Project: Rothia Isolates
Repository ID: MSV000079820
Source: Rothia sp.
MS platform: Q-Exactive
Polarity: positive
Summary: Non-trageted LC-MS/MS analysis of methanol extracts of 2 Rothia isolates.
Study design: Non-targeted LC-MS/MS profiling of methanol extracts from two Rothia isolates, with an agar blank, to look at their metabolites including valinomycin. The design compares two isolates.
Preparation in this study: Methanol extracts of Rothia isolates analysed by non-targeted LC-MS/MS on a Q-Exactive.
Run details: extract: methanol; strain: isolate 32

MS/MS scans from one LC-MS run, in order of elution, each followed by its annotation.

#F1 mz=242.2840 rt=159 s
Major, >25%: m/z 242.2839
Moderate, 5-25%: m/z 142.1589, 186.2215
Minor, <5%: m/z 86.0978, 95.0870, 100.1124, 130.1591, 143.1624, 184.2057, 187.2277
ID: Best structure, with high confidence: Tetrabutylammonium, CCCC[N+](CCCC)(CCCC)CCCC (C16H36N, [M]+). Likely class: Organonitrogen compounds. Confidence 0.95.
Assigned peaks: 100.1124 C6H14N+ loss of C10H22 | 130.1591 C8H20N+ loss of C8H16 | 142.1589 C9H20N+ loss of C7H16 | 184.2057 C12H26N+ loss of C4H10 | 186.2215 C12H28N+ loss of C4H8 | 242.2839 precursor
Chance of each structure for C16H36N [M]+: Tetrabutylammonium, CCCC[N+](CCCC)(CCCC)CCCC 0.95 | other 0.05

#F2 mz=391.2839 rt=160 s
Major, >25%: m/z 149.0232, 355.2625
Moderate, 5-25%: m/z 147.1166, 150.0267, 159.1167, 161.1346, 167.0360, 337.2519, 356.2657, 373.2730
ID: The ion is C24H39O4+. Likely class: Steroids and steroid derivatives. Confidence 1.00.
Assigned peaks: 147.1166 C11H15+ | 149.0232 C8H5O3+ | 159.1167 C12H15+ | 337.2519 C24H33O+ loss of 3 H2O | 355.2625 C24H35O2+ loss of 2 H2O | 373.2730 C24H37O3+ loss of H2O

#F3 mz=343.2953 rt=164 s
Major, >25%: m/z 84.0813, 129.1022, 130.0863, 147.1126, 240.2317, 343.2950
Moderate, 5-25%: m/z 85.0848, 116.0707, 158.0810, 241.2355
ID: Level 3: related to the [M+H]+ ion of Lys-C17:0, CCCCCCCCCCCCCCCCC(=O)NC(CCCCN)C(=O)O, with -C4H8 (-56.0626 Da). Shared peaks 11, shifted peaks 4. Ion C19H39N2O3+, neutral C19H38N2O3. Reads as C4H8 fewer (shorter chain). The formula is firmer than the structure.
Assigned peaks: 84.0813 C5H10N+ | 129.1022 C6H13N2O+ | 130.0863 C6H12NO2+ | 147.1126 C6H15N2O2+ loss of C13H24O | 158.0810 C7H12NO3+ loss of C12H27N | 240.2317 C15H30NO+ loss of C4H9NO2 | 343.2950 precursor
